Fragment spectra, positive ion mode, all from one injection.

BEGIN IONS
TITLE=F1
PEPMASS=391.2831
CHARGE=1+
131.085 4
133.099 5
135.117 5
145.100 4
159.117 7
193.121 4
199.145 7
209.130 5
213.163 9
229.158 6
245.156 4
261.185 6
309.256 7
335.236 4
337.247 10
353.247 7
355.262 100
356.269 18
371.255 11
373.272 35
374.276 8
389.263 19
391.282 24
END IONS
Ion formula C24H39O4+; adduct and structure open. Class: Steroids and steroid derivatives. Estimated probability 1.00. Eluted at 289 s.
Fragment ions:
- 391.282: precursor
- 373.272: C24H37O3+ (loss of H2O)
- 356.269: C24H36O2+•
- 355.262: C24H35O2+ (loss of 2 H2O)
- 309.256: C23H33+ (loss of CH6O4)
- 229.158: C16H21O+ (loss of C8H18O3)
- 213.163: C16H21+ (loss of C8H18O4)
- 193.121: C12H17O2+ (loss of C12H22O2)
- 159.117: C12H15+
- 145.100: C11H13+
- 135.117: C10H15+
- 131.085: C10H11+

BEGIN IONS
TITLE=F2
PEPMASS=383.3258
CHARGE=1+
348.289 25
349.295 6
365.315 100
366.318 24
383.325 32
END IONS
C22H43N2O3+; most likely C22H42N2O3 as [M+H]+. No structure assigned. Estimated probability 0.97. Eluted at 310 s.
Fragment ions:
- 383.325: precursor
- 365.315: C22H41N2O2+ (loss of H2O)
- 348.289: C22H38NO2+ (loss of H2O + NH3)

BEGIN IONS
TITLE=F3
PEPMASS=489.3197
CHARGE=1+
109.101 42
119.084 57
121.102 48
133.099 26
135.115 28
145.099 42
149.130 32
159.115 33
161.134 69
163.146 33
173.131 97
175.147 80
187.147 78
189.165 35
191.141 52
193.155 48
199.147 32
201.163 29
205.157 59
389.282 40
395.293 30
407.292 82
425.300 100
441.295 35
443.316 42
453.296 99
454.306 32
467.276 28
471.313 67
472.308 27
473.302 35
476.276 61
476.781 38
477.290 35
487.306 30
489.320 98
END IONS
Ion formula C29H45O6+; adduct and structure open. Estimated probability 1.00. Eluted at 311 s.
Ranked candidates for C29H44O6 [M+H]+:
- CC1(C)CCC2(C(=O)O)CCC3=C(CCC4C3(C)CCC3C4(C)CC(O)C(O)C3(C)C(=O)O)C2C1 0.13
- none of these 0.87
Fragment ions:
- 489.320: precursor
- 454.306: C29H42O4+•
- 453.296: C29H41O4+ (loss of 2 H2O)
- 441.295: C28H41O4+ (loss of CH4O2)
- 425.300: C28H41O3+ (loss of CH2O2 + H2O)
- 407.292: C28H39O2+ (loss of CH6O4)
- 395.293: C27H39O2+ (loss of C2H6O4)
- 389.282: C28H37O+ (loss of CH8O5)
- 205.157: C14H21O+
- 201.163: C15H21+
- 199.147: C15H19+
- 191.141: C13H19O+
- 187.147: C14H19+
- 175.147: C13H19+
- 173.131: C13H17+
- 163.146: C12H19+
- 159.115: C12H15+
- 145.099: C11H13+
- 135.115: C10H15+
- 109.101: C8H13+

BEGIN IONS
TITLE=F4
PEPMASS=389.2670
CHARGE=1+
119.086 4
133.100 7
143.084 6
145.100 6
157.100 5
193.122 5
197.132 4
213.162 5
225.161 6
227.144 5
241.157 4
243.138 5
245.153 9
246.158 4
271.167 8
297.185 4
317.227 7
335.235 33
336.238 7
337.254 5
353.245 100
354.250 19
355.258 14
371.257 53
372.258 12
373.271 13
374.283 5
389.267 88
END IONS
Ion formula C24H37O4+; adduct and structure open. Class: Steroids and steroid derivatives. Estimated probability 1.00. Eluted at 311 s.
Fragment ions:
- 389.267: precursor
- 371.257: C24H35O3+ (loss of H2O)
- 353.245: C24H33O2+ (loss of 2 H2O)
- 335.235: C24H31O+ (loss of 3 H2O)
- 271.167: C18H23O2+ (loss of C6H14O2)
- 245.153: C16H21O2+ (loss of C8H16O2)
- 241.157: C17H21O+ (loss of C7H16O3)
- 225.161: C17H21+ (loss of C7H16O4)
- 213.162: C16H21+ (loss of C8H16O4)
- 197.132: C15H17+ (loss of C9H20O4)
- 193.122: C12H17O2+ (loss of C12H20O2)
- 157.100: C12H13+
- 145.100: C11H13+
- 143.084: C11H11+
- 133.100: C10H13+
- 119.086: C9H11+

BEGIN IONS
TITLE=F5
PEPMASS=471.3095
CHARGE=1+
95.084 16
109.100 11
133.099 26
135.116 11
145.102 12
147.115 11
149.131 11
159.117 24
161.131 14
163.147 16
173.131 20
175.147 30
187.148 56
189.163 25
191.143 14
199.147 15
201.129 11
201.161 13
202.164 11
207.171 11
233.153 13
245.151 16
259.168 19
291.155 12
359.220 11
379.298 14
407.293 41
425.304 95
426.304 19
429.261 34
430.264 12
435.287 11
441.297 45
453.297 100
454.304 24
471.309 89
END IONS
Ion formula C29H43O5+; adduct and structure open. Estimated probability 1.00. Eluted at 311 s.
Fragment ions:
- 471.309: precursor
- 454.304: C29H42O4+•
- 453.297: C29H41O4+ (loss of H2O)
- 441.297: C28H41O4+ (loss of CH2O)
- 435.287: C29H39O3+ (loss of 2 H2O)
- 429.261: C26H37O5+ (loss of C3H6)
- 425.304: C28H41O3+ (loss of CH2O2)
- 407.293: C28H39O2+ (loss of CH2O2 + H2O)
- 379.298: C27H39O+ (loss of C2H4O4)
- 359.220: C22H31O4+ (loss of C7H12O)
- 259.168: C17H23O2+
- 245.151: C16H21O2+
- 233.153: C15H21O2+
- 201.161: C15H21+
- 199.147: C15H19+
- 189.163: C14H21+
- 187.148: C14H19+
- 175.147: C13H19+
- 173.131: C13H17+
- 163.147: C12H19+
- 161.131: C12H17+
- 149.131: C11H17+
- 147.115: C11H15+
- 135.116: C10H15+
- 109.100: C8H13+
- 95.084: C7H11+

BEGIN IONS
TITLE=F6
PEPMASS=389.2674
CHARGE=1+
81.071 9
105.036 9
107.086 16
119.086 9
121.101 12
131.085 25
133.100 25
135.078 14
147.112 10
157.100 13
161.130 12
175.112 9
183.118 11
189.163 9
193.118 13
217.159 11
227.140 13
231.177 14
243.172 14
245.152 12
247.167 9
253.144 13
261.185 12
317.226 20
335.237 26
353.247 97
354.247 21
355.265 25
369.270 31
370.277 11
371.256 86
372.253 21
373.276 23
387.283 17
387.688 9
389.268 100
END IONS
Ion formula C24H37O4+; adduct and structure open. Estimated probability 1.00. Eluted at 314 s.
Ranked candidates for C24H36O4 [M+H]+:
- 3,12-Diketocholanic acid, CC(CCC(=O)O)C1CCC2C3CCC4CC(=O)CCC4(C)C3CC(=O)C12C 0.21
- 3beta-Hydroxy-11-oxo-5beta-chol-8-en-24-oic Acid, CC(CCC(=O)O)C1CCC2C3=C(C(=O)CC21C)C1(C)CCC(O)CC1CC3 0.08
- none of these 0.71
Fragment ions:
- 389.268: precursor
- 371.256: C24H35O3+ (loss of H2O)
- 353.247: C24H33O2+ (loss of 2 H2O)
- 335.237: C24H31O+ (loss of 3 H2O)
- 317.226: C24H29+ (loss of H8O4)
- 247.167: C16H23O2+ (loss of C8H14O2)
- 245.152: C16H21O2+ (loss of C8H16O2)
- 243.172: C17H23O+ (loss of C7H14O3)
- 189.163: C14H21+
- 157.100: C12H13+
- 133.100: C10H13+
- 131.085: C10H11+
- 121.101: C9H13+
- 119.086: C9H11+

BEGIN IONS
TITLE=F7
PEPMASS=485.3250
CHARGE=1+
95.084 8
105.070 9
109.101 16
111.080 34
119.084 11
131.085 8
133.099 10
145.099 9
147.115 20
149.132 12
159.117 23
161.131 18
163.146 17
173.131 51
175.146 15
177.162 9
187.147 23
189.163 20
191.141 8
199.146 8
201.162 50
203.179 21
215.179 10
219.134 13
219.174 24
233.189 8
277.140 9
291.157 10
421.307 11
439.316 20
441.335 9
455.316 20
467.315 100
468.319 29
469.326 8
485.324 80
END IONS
Ion formula C30H45O5+; adduct and structure open. Class: Prenol lipids. Estimated probability 1.00. Eluted at 317 s.
Fragment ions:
- 485.324: precursor
- 467.315: C30H43O4+ (loss of H2O)
- 441.335: C29H45O3+ (loss of CO2)
- 439.316: C29H43O3+ (loss of CH2O2)
- 421.307: C29H41O2+ (loss of CH2O2 + H2O)
- 291.157: C17H23O4+ (loss of C13H22O)
- 277.140: C16H21O4+
- 233.189: C16H25O+
- 219.174: C15H23O+
- 215.179: C16H23+
- 203.179: C15H23+
- 201.162: C15H21+
- 199.146: C15H19+
- 191.141: C13H19O+
- 189.163: C14H21+
- 187.147: C14H19+
- 177.162: C13H21+
- 175.146: C13H19+
- 173.131: C13H17+
- 163.146: C12H19+
- 161.131: C12H17+
- 159.117: C12H15+
- 149.132: C11H17+
- 131.085: C10H11+
- 111.080: C7H11O+
- 109.101: C8H13+
- 95.084: C7H11+

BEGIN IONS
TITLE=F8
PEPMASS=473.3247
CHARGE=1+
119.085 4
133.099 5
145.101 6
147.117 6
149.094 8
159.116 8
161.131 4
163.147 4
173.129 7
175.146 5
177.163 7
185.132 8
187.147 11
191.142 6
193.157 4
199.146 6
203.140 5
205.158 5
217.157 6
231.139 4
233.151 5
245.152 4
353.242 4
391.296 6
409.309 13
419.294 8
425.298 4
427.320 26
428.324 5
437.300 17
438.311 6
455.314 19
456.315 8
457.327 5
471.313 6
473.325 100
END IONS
Ion formula C29H45O5+; adduct and structure open. Estimated probability 1.00. Eluted at 333 s.
Fragment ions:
- 473.325: precursor
- 455.314: C29H43O4+ (loss of H2O)
- 438.311: C29H42O3+•
- 437.300: C29H41O3+ (loss of 2 H2O)
- 427.320: C28H43O3+ (loss of CH2O2)
- 419.294: C29H39O2+ (loss of 3 H2O)
- 409.309: C28H41O2+ (loss of CH2O2 + H2O)
- 391.296: C28H39O+ (loss of CH6O4)
- 245.152: C16H21O2+
- 233.151: C15H21O2+
- 217.157: C15H21O+
- 205.158: C14H21O+
- 199.146: C15H19+
- 193.157: C13H21O+
- 191.142: C13H19O+
- 187.147: C14H19+
- 185.132: C14H17+
- 177.163: C13H21+
- 175.146: C13H19+
- 163.147: C12H19+
- 161.131: C12H17+
- 159.116: C12H15+
- 149.094: C10H13O+
- 145.101: C11H13+
- 119.085: C9H11+

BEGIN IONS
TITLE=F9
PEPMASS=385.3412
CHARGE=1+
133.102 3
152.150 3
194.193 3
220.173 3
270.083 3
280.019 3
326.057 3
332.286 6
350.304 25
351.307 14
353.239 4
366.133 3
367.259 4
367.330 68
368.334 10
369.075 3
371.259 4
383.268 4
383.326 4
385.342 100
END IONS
Ion formula C22H45N2O3+; adduct and structure open. Estimated probability 0.91. Eluted at 336 s.
Fragment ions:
- 385.342: precursor
- 367.330: C22H43N2O2+ (loss of H2O)
- 350.304: C22H40NO2+ (loss of H2O + NH3)

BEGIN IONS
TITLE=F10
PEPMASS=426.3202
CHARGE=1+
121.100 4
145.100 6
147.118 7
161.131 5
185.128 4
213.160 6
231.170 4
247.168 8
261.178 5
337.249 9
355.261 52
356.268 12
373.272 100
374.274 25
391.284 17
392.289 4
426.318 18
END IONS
cholic acid, CC(CCC(=O)O)C1CCC2C3C(O)CC4CC(O)CCC4(C)C3CC(O)C12C or a close isomer (C24H40O5, [M+NH4]+). Estimated probability 0.91. Eluted at 338 s.
Ranked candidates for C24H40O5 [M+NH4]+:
- cholic acid, CC(CCC(=O)O)C1CCC2C3C(O)CC4CC(O)CCC4(C)C3CC(O)C12C 0.36
- Muricholic acid, CC(CCC(=O)O)C1CCC2C3C(O)C(O)C4CC(O)CCC4(C)C3CCC12C 0.16
- 1,3,12-Trihydroxycholan-24-oic acid, CC(CCC(=O)O)C1CCC2C3CCC4CC(O)CC(O)C4(C)C3CC(O)C12C 0.05
- avicholic acid, CC(CCC(=O)O)C1C(O)CC2C3C(O)CC4CC(O)CCC4(C)C3CCC21C 0.04
- 6a,12a-Dihydroxylithocholic acid, CC(CCC(=O)O)C1CCC2C3CC(O)C4CC(O)CCC4(C)C3CC(O)C12C 0.04
- none of these 0.35
Fragment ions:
- 426.318: precursor
- 373.272: C24H37O3+ (loss of 2 H2O + NH3)
- 355.261: C24H35O2+ (loss of H9NO3)
- 337.249: C24H33O+ (loss of H11NO4)
- 161.131: C12H17+
- 145.100: C11H13+
- 121.100: C9H13+

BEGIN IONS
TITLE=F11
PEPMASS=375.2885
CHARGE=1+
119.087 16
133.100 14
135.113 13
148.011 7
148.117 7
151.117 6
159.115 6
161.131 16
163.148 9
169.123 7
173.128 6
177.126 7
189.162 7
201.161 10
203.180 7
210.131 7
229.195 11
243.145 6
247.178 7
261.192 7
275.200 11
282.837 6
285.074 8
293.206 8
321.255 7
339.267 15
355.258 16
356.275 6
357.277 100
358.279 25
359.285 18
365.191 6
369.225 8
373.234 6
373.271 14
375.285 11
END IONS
Ion formula C24H39O3+; adduct and structure open. Estimated probability 1.00. Eluted at 355 s.
Fragment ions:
- 375.285: precursor
- 357.277: C24H37O2+ (loss of H2O)
- 339.267: C24H35O+ (loss of 2 H2O)
- 321.255: C24H33+ (loss of 3 H2O)
- 275.200: C18H27O2+ (loss of C6H12O)
- 229.195: C17H25+ (loss of C7H14O3)
- 201.161: C15H21+ (loss of C9H18O3)
- 189.162: C14H21+ (loss of C10H18O3)
- 177.126: C12H17O+ (loss of C12H22O2)
- 163.148: C12H19+
- 161.131: C12H17+
- 159.115: C12H15+
- 133.100: C10H13+

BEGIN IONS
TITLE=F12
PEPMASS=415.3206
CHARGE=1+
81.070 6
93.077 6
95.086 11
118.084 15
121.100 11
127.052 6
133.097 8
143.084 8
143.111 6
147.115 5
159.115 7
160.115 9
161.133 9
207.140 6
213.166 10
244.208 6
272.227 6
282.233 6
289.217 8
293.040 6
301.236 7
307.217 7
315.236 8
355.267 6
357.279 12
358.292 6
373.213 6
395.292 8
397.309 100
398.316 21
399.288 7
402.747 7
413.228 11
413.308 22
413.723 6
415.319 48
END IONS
Ion formula C27H43O3+; adduct and structure open. Estimated probability 0.99. Eluted at 355 s.
Fragment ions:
- 415.319: precursor
- 399.288: C26H39O3+ (loss of CH4)
- 398.316: C27H42O2+•
- 397.309: C27H41O2+ (loss of H2O)
- 159.115: C12H15+
- 147.115: C11H15+
- 143.084: C11H11+
- 121.100: C9H13+
- 95.086: C7H11+

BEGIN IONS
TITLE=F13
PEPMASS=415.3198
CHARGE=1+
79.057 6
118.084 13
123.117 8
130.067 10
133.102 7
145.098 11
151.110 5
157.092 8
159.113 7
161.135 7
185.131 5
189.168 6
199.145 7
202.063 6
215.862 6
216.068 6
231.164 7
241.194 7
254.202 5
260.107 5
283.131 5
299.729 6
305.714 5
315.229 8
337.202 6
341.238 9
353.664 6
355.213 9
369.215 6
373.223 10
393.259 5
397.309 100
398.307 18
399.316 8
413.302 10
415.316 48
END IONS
Ion formula C27H43O3+; adduct and structure open. Estimated probability 1.00. Eluted at 356 s.
Fragment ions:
- 415.316: precursor
- 397.309: C27H41O2+ (loss of H2O)
- 315.229: C21H31O2+ (loss of C6H12O)
- 241.194: C18H25+ (loss of C9H18O3)
- 185.131: C14H17+
- 123.117: C9H15+

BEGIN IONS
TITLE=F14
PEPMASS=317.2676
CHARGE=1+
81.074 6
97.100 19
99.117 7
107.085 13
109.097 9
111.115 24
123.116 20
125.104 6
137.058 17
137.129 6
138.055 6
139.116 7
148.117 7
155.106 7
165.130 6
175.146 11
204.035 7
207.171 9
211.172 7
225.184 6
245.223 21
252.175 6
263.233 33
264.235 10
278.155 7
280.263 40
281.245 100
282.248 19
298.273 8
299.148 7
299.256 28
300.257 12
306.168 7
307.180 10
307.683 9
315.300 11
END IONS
Ion formula C18H37O4+; adduct and structure open. Estimated probability 0.99. Eluted at 357 s.
Ranked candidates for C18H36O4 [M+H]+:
- 9,10-Dihydroxystearic acid, CCCCCCCCC(O)C(O)CCCCCCCC(=O)O 0.26
- 10,18-dihydroxyoctadecanoic acid, O=C(O)CCCCCCCCC(O)CCCCCCCCO 0.10
- 9,12-dihydroxy stearic acid, CCCCCCC(O)CCC(O)CCCCCCCC(=O)O 0.06
- 4,14-dihydroxy-octadecanoic acid, CCCCC(O)CCCCCCCCCC(O)CCC(=O)O 0.05
- 10,11-dihydroxy stearic acid, CCCCCCCC(O)C(O)CCCCCCCCC(=O)O 0.04
- none of these 0.49
Fragment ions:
- 299.256: C18H35O3+ (loss of H2O)
- 281.245: C18H33O2+ (loss of 2 H2O)
- 155.106: C9H15O2+ (loss of C9H22O2)
- 123.116: C9H15+ (loss of C9H22O4)
- 111.115: C8H15+
- 107.085: C8H11+
- 97.100: C7H13+

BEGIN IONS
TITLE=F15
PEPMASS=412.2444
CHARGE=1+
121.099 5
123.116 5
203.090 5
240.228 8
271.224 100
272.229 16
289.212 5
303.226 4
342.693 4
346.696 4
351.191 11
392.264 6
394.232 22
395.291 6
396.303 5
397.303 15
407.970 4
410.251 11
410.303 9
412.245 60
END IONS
lysophosphatidylethanolamine; LPE 13:0; C18H38NO7P; [M+H]+. Branching and the place of the chain on the backbone are not determined. Eluted at 365 s.
Fragment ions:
- 412.245: precursor
- 394.232: C18H37NO6P+ (loss of H2O)
- 351.191: C16H32O6P+ (loss of C2H7NO)
- 271.224: C16H31O3+ (loss of C2H8NO4P)
- 123.116: C9H15+

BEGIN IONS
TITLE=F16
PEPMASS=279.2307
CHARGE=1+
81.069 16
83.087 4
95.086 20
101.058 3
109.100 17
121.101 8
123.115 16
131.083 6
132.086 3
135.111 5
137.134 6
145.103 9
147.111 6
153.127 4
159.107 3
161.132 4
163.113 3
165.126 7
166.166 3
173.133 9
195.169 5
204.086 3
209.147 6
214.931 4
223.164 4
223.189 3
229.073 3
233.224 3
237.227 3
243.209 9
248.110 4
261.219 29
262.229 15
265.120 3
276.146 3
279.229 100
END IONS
Ion formula C18H31O2+; adduct and structure open. Estimated probability 1.00. Eluted at 368 s.
Fragment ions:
- 279.229: precursor
- 262.229: C18H30O+•
- 261.219: C18H29O+ (loss of H2O)
- 243.209: C18H27+ (loss of 2 H2O)
- 233.224: C17H29+ (loss of CH2O2)
- 165.126: C11H17O+ (loss of C7H14O)
- 161.132: C12H17+ (loss of C6H14O2)
- 153.127: C10H17O+ (loss of C8H14O)
- 121.101: C9H13+ (loss of C9H18O2)
- 109.100: C8H13+ (loss of C10H18O2)
- 101.058: C5H9O2+ (loss of C13H22)
- 95.086: C7H11+ (loss of C11H20O2)
- 81.069: C6H9+ (loss of C12H22O2)

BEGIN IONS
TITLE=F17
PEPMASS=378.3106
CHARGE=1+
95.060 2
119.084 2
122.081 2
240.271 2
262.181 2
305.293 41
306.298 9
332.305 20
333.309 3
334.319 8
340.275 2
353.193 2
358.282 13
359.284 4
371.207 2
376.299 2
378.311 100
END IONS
C22H40N3O2+; most likely C22H39N3O2 as [M+H]+. No structure assigned. Estimated probability 0.91. Eluted at 370 s.
Ranked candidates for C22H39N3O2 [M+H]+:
- CCCCCCCCCCCCCCCC1NC(C(=O)O)Cc2[nH]cnc21 (in silico) 0.19
- none of these 0.81
Fragment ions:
- 378.311: precursor
- 334.319: C21H40N3+ (loss of CO2)
- 332.305: C21H38N3+ (loss of CH2O2)
- 305.293: C20H37N2+ (loss of C2H3NO2)
- 119.084: C9H11+
- 95.060: C5H7N2+

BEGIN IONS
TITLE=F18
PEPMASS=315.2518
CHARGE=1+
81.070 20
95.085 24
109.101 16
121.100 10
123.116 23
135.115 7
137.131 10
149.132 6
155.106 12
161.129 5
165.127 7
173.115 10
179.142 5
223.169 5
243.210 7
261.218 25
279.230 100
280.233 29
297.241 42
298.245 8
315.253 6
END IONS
Ion formula C18H35O4+; adduct and structure open. Estimated probability 1.00. Eluted at 370 s.
Fragment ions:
- 315.253: precursor
- 297.241: C18H33O3+ (loss of H2O)
- 279.230: C18H31O2+ (loss of 2 H2O)
- 243.210: C18H27+ (loss of H8O4)
- 173.115: C9H17O3+ (loss of C9H18O)
- 165.127: C11H17O+ (loss of C7H18O3)
- 155.106: C9H15O2+ (loss of C9H20O2)
- 149.132: C11H17+ (loss of C7H18O4)
- 137.131: C10H17+ (loss of C8H18O4)
- 123.116: C9H15+ (loss of C9H20O4)
- 121.100: C9H13+ (loss of C9H22O4)
- 109.101: C8H13+
- 95.085: C7H11+
- 81.070: C6H9+

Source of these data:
Sample origin: Mus musculus
Acquired on: maXis
Preparation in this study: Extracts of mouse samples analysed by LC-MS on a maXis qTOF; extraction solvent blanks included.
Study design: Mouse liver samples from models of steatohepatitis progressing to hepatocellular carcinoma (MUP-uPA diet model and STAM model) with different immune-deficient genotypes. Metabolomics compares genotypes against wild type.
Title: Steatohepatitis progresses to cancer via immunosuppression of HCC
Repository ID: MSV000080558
